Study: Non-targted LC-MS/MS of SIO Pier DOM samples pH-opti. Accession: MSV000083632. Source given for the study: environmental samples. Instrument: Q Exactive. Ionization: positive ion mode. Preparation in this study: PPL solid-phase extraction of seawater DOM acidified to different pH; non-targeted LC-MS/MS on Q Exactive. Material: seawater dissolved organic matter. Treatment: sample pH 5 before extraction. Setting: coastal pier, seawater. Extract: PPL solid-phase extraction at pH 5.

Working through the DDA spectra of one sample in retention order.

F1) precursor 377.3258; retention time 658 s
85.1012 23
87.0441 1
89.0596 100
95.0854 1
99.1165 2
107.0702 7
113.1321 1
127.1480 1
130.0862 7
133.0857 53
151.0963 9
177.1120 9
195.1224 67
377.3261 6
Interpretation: Composition C21H45O5+; not identified further.
Peak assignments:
85.1012 C6H13+
107.0702 C4H11O3+
151.0963 C6H15O4+
195.1224 C8H19O5+ loss of C13H26
377.3261 precursor

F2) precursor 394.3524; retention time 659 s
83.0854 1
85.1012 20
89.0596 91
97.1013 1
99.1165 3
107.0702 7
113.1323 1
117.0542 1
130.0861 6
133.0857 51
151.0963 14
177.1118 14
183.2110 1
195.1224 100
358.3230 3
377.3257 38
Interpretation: Likely formula C21H44O5 ([M+NH4]+, ion C21H48NO5+). Class: Organooxygen compounds.
Ranked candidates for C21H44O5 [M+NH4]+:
2-[2-[2-(2-tridecoxyethoxy)ethoxy]ethoxy]ethanol, CCCCCCCCCCCCCOCCOCCOCCOCCO, p=13%
2-[2-[2-(2-tridecan-7-yloxyethoxy)ethoxy]ethoxy]ethanol, CCCCCCC(CCCCCC)OCCOCCOCCOCCO, p=6%
CCCCCCCCCCCC(C)OCCOCCOCCOCCO (in silico), p=4%
none of these, p=77%
Peak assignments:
85.1012 C6H13+
107.0702 C4H11O3+
151.0963 C6H15O4+
195.1224 C8H19O5+ loss of C13H29N
377.3257 C21H45O5+ loss of NH3

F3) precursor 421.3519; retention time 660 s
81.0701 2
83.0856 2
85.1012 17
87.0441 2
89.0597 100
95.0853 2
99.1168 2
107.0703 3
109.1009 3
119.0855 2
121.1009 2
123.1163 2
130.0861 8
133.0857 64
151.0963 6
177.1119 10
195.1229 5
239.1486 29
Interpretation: Likely formula C23H48O6 ([M+H]+, ion C23H49O6+).
Ranked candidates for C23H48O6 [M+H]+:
2-[2-[2-[2-(2-tridecoxyethoxy)ethoxy]ethoxy]ethoxy]ethanol, CCCCCCCCCCCCCOCCOCCOCCOCCOCCO, p=30%
CCCCCCC(C)CCCCCOCCOCCOCCOCCOCCO (in silico), p=3%
none of these, p=67%
Peak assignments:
85.1012 C6H13+
151.0963 C6H15O4+
195.1229 C8H19O5+
239.1486 C10H23O6+ loss of C13H26

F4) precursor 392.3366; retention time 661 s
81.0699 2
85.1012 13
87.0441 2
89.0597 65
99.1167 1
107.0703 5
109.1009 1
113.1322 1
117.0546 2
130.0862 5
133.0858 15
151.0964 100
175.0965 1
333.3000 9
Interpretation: Ion formula probably C21H46NO5+.
Ranked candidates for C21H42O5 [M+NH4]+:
CCCCCCCCCCCCCCOCCOCCOCCOC=O (in silico), p=16%
none of these, p=84%
Peak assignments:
85.1012 C6H13+
107.0703 C4H11O3+
151.0964 C6H15O4+
333.3000 C19H41O4+ loss of C2H5NO

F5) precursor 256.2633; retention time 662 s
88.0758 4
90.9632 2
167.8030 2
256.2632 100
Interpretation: Likely formula C16H33NO ([M+H]+, ion C16H34NO+).
Ranked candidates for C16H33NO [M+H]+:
Palmitamide, CCCCCCCCCCCCCCCC(N)=O, p=14%
none of these, p=86%
Peak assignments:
88.0758 C4H10NO+ loss of C12H24
256.2632 precursor

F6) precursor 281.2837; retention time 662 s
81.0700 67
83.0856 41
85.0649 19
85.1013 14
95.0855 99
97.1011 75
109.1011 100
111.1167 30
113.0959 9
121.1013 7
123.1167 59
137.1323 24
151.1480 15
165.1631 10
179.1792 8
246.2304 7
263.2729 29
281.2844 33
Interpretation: Composition C19H37O+; not identified further.
Peak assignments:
81.0700 C6H9+
83.0856 C6H11+ loss of C13H26O
85.0649 C5H9O+ loss of C14H28
85.1013 C6H13+ loss of C13H24O
95.0855 C7H11+ loss of C12H26O
97.1011 C7H13+ loss of C12H24O
109.1011 C8H13+ loss of C11H24O
111.1167 C8H15+ loss of C11H22O
113.0959 C7H13O+ loss of C12H24
121.1013 C9H13+ loss of C10H24O
123.1167 C9H15+ loss of C10H22O
137.1323 C10H17+ loss of C9H20O
151.1480 C11H19+ loss of C8H18O
165.1631 C12H21+ loss of C7H16O
179.1792 C13H23+ loss of C6H14O
263.2729 C19H35+ loss of H2O
281.2844 precursor

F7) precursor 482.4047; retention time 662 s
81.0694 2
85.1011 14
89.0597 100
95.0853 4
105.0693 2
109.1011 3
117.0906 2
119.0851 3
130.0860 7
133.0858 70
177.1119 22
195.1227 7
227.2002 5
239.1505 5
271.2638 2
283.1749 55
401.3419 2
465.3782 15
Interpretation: Likely formula C25H52O7 ([M+NH4]+, ion C25H56NO7+).
Ranked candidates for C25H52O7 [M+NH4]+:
CCCCCCCCCCCCCOCCOCCOCCOCCOCCOCCO, p=28%
CCCCCCCCCCCC(C)OCCOCCOCCOCCOCCOCCO (in silico), p=6%
none of these, p=66%
Peak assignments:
85.1011 C6H13+
195.1227 C8H19O5+
227.2002 C14H27O2+
283.1749 C12H27O7+ loss of C13H29N
465.3782 C25H53O7+ loss of NH3

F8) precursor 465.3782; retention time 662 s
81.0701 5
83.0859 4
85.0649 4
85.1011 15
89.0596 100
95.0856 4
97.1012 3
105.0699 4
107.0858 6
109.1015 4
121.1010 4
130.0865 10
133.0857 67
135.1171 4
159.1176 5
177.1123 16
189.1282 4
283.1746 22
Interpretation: Likely formula C25H52O7 ([M+H]+, ion C25H53O7+).
Ranked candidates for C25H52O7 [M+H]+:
CCCCCCCCCCCCCOCCOCCOCCOCCOCCOCCO, p=30%
CC(C)CCCCCCCCCCOCCOCCOCCOCCOCCOCCO, p=5%
none of these, p=65%
Peak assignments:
81.0701 C6H9+
85.0649 C5H9O+
85.1011 C6H13+
95.0856 C7H11+
107.0858 C8H11+
109.1015 C8H13+
121.1010 C9H13+
159.1176 C12H15+
283.1746 C12H27O7+ loss of C13H26

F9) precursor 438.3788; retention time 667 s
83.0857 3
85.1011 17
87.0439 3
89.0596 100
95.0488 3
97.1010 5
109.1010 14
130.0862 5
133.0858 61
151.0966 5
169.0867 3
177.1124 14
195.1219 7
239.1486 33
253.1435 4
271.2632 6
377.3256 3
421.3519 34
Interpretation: Likely formula C23H48O6 ([M+NH4]+, ion C23H52NO6+).
Ranked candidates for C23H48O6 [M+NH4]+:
2-[2-[2-[2-(2-tridecoxyethoxy)ethoxy]ethoxy]ethoxy]ethanol, CCCCCCCCCCCCCOCCOCCOCCOCCOCCO, p=30%
none of these, p=70%
Peak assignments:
85.1011 C6H13+
97.1010 C7H13+
109.1010 C8H13+
151.0966 C6H15O4+
195.1219 C8H19O5+
239.1486 C10H23O6+ loss of C13H29N
421.3519 C23H49O6+ loss of NH3

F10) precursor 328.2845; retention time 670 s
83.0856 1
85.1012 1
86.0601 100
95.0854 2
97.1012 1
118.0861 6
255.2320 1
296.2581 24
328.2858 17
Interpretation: Composition C19H38NO3+; not identified further.
Peak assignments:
86.0601 C4H8NO+
118.0861 C5H12NO2+
296.2581 C18H34NO2+ loss of CH4O
328.2858 precursor

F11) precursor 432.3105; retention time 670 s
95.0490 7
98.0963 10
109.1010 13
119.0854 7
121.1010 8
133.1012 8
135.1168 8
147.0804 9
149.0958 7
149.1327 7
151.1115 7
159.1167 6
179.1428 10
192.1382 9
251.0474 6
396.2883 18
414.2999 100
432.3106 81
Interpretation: Composition C26H42NO4+; not identified further.
Peak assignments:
95.0490 C6H7O+
98.0963 C6H12N+
109.1010 C8H13+
119.0854 C9H11+
121.1010 C9H13+
133.1012 C10H13+
135.1168 C10H15+
147.0804 C10H11O+
149.0958 C10H13O+
149.1327 C11H17+
151.1115 C10H15O+
159.1167 C12H15+
179.1428 C12H19O+
192.1382 C12H18NO+
396.2883 C26H38NO2+ loss of 2 H2O
414.2999 C26H40NO3+ loss of H2O
432.3106 precursor

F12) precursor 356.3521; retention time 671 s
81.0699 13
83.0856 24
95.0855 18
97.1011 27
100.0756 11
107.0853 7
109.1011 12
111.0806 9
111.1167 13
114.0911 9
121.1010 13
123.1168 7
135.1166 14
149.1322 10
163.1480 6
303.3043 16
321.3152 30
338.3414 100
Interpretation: Composition C22H46NO2+; not identified further.
Peak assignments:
81.0699 C6H9+
83.0856 C6H11+
95.0855 C7H11+
97.1011 C7H13+
100.0756 C5H10NO+
107.0853 C8H11+
109.1011 C8H13+
111.0806 C7H11O+
111.1167 C8H15+
114.0911 C6H12NO+
121.1010 C9H13+
123.1168 C9H15+
135.1166 C10H15+
149.1322 C11H17+
163.1480 C12H19+ loss of C10H27NO2
303.3043 C22H39+ loss of 2 H2O + NH3
321.3152 C22H41O+ loss of H2O + NH3
338.3414 C22H44NO+ loss of H2O

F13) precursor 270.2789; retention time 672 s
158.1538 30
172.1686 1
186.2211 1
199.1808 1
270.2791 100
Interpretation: Composition C17H36NO+; not identified further.
Ranked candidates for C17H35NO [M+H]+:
N-octylnonanamide, CCCCCCCCNC(=O)CCCCCCCC, p=21%
none of these, p=79%
Peak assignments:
158.1538 C9H20NO+ loss of C8H16
270.2791 precursor

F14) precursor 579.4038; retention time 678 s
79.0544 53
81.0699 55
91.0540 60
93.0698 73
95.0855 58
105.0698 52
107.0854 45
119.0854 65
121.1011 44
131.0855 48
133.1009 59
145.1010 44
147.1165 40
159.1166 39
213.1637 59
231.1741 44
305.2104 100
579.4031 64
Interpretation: C37H55O5+ fits the precursor and fragments; [M+H]+ of C37H54O5. Structure not assigned.
Peak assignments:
79.0544 C6H7+
81.0699 C6H9+
91.0540 C7H7+
93.0698 C7H9+
95.0855 C7H11+
105.0698 C8H9+
107.0854 C8H11+
119.0854 C9H11+
121.1011 C9H13+
131.0855 C10H11+
133.1009 C10H13+
145.1010 C11H13+
147.1165 C11H15+
159.1166 C12H15+
213.1637 C16H21+
231.1741 C16H23O+
305.2104 C19H29O3+
579.4031 precursor

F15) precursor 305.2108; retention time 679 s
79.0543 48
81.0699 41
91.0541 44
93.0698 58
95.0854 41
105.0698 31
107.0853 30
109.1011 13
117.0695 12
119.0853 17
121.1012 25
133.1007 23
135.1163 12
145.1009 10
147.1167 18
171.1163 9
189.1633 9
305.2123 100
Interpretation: Composition C19H29O3+; not identified further.
Peak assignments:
79.0543 C6H7+
81.0699 C6H9+
91.0541 C7H7+
93.0698 C7H9+
95.0854 C7H11+
105.0698 C8H9+
107.0853 C8H11+ loss of C11H18O3
109.1011 C8H13+ loss of C11H16O3
117.0695 C9H9+ loss of C10H20O3
119.0853 C9H11+ loss of C10H18O3
121.1012 C9H13+ loss of C10H16O3
133.1007 C10H13+ loss of C9H16O3
135.1163 C10H15+ loss of C9H14O3
145.1009 C11H13+ loss of C8H16O3
147.1167 C11H15+ loss of C8H14O3
171.1163 C13H15+ loss of C6H14O3
189.1633 C14H21+ loss of C5H8O3
305.2123 precursor

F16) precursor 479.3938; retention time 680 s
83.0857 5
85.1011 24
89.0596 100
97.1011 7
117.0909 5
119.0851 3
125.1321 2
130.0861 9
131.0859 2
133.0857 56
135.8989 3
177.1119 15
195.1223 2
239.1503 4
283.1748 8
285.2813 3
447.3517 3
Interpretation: Likely formula C26H54O7 ([M+H]+, ion C26H55O7+).
Ranked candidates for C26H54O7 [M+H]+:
3,6,9,12,15,18-Hexaoxadotriacontan-1-ol, CCCCCCCCCCCCCCOCCOCCOCCOCCOCCOCCO, p=29%
CCCCCCCCCCCCC(C)OCCOCCOCCOCCOCCOCCO (in silico), p=5%
none of these, p=66%
Peak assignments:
83.0857 C6H11+
85.1011 C6H13+
97.1011 C7H13+
117.0909 C6H13O2+
283.1748 C12H27O7+ loss of C14H28

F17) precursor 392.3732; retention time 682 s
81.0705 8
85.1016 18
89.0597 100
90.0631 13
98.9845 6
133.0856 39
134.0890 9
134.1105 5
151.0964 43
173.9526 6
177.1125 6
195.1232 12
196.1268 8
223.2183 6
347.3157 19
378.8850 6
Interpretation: Likely formula C22H46O4 ([M+NH4]+, ion C22H50NO4+). Class: Organooxygen compounds.
Ranked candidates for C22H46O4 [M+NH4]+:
2-[2-(2-hexadecoxyethoxy)ethoxy]ethanol, CCCCCCCCCCCCCCCCOCCOCCOCCO, p=50%
none of these, p=50%
Peak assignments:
81.0705 C6H9+
85.1016 C6H13+
151.0964 C6H15O4+
347.3157 C20H43O4+ loss of C2H7N

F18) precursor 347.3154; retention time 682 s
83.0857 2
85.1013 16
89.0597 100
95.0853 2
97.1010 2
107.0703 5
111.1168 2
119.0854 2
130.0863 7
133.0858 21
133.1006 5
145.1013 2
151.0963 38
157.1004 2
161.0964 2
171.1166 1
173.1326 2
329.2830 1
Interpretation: Composition C20H43O4+; not identified further. Possibly an in-source product of F17.
Peak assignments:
85.1013 C6H13+
107.0703 C4H11O3+
133.1006 C10H13+
151.0963 C6H15O4+ loss of C14H28

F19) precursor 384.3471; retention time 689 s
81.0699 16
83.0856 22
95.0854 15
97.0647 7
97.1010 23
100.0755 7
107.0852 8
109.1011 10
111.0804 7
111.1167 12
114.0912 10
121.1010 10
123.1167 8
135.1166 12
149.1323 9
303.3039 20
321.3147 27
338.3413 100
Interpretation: Likely formula C23H45NO3 ([M+H]+, ion C23H46NO3+).
Ranked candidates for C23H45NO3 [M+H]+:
23-amino-23-oxotricosanoic acid, NC(=O)CCCCCCCCCCCCCCCCCCCCCC(=O)O, p=14%
none of these, p=86%
Peak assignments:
81.0699 C6H9+
83.0856 C6H11+
95.0854 C7H11+
97.0647 C6H9O+
97.1010 C7H13+
100.0755 C5H10NO+
107.0852 C8H11+
109.1011 C8H13+
111.0804 C7H11O+
111.1167 C8H15+
114.0912 C6H12NO+
121.1010 C9H13+
123.1167 C9H15+
135.1166 C10H15+
149.1323 C11H17+
303.3039 C22H39+ loss of CH7NO3
321.3147 C22H41O+ loss of CH5NO2
338.3413 C22H44NO+ loss of CH2O2

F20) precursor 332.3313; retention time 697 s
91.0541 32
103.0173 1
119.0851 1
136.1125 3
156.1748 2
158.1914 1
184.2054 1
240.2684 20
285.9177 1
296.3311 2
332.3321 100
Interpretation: Composition C23H42N+; not identified further.
Peak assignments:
91.0541 C7H7+
136.1125 C9H14N+ loss of C14H28
156.1748 C10H22N+ loss of C13H20
240.2684 C16H34N+ loss of C7H8
332.3321 precursor

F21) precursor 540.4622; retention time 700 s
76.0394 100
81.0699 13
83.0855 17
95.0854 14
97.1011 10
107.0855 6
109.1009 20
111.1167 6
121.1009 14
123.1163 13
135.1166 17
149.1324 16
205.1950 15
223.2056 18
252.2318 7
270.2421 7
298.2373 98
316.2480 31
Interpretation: Composition C32H62NO5+; not identified further.
Peak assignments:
76.0394 C2H6NO2+
81.0699 C6H9+
83.0855 C6H11+
95.0854 C7H11+
97.1011 C7H13+
107.0855 C8H11+
109.1009 C8H13+
111.1167 C8H15+
121.1009 C9H13+
123.1163 C9H15+
135.1166 C10H15+
149.1324 C11H17+
205.1950 C15H25+
223.2056 C15H27O+
252.2318 C16H30NO+
270.2421 C16H32NO2+
298.2373 C17H32NO3+
316.2480 C17H34NO4+

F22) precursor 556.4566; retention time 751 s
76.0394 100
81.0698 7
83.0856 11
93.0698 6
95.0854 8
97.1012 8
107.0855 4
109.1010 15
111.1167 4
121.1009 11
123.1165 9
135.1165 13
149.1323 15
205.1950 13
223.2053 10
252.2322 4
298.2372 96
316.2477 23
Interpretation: Composition C32H62NO6+; not identified further. Class: Carboxylic acids and derivatives.
Peak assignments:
76.0394 C2H6NO2+
81.0698 C6H9+
83.0856 C6H11+
93.0698 C7H9+
95.0854 C7H11+
97.1012 C7H13+
107.0855 C8H11+
109.1010 C8H13+
111.1167 C8H15+
121.1009 C9H13+
123.1165 C9H15+
135.1165 C10H15+
149.1323 C11H17+
205.1950 C15H25+
223.2053 C15H27O+
252.2322 C16H30NO+
298.2372 C17H32NO3+
316.2477 C17H34NO4+

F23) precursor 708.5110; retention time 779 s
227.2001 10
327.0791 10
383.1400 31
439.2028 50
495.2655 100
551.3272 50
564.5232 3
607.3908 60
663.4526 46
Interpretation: Unassigned.

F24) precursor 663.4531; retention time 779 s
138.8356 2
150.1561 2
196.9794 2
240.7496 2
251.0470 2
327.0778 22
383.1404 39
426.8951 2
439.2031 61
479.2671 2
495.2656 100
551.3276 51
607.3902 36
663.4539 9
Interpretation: Tris(2,4-di-tert-butylphenyl)phosphate, C42H63O4P, [M+H]+, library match (level 2). SMILES CC(C)(C)c1ccc(OP(=O)(Oc2ccc(C(C)(C)C)cc2C(C)(C)C)Oc2ccc(C(C)(C)C)cc2C(C)(C)C)c(C(C)(C)C)c1 Possibly an in-source product of F23.
Peak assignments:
383.1404 C22H24O4P+
439.2031 C26H32O4P+
495.2656 C30H40O4P+ loss of C12H24
551.3276 C34H48O4P+ loss of C8H16
607.3902 C38H56O4P+ loss of C4H8
663.4539 precursor

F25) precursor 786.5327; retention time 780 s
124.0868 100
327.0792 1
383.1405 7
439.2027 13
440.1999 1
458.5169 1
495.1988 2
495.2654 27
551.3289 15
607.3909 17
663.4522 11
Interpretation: Not annotated.

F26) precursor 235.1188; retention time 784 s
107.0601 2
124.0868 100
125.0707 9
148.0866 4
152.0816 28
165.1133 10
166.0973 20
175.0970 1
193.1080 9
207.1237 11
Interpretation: Ion formula probably C11H15N4O2+.
Peak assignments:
124.0868 C6H10N3+ loss of C5H5NO2
125.0707 C6H9N2O+ loss of C5H6N2O
152.0816 C7H10N3O+ loss of C4H5NO
165.1133 C8H13N4+ loss of C3H2O2
166.0973 C8H12N3O+ loss of C3H3NO
193.1080 C9H13N4O+ loss of C2H2O
207.1237 C10H15N4O+ loss of CO

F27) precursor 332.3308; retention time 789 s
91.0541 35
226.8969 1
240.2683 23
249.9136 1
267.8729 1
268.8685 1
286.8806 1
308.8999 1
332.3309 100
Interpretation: Benzyl-dimethyl-tetradecylammonium, CCCCCCCCCCCCCC[N+](C)(C)Cc1ccccc1 or a close isomer (C23H42N, [M]+).
Ranked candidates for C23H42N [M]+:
Benzyl-dimethyl-tetradecylammonium, CCCCCCCCCCCCCC[N+](C)(C)Cc1ccccc1, p=94%
none of these, p=6%
Peak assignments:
91.0541 C7H7+
240.2683 C16H34N+ loss of C7H8
332.3309 precursor
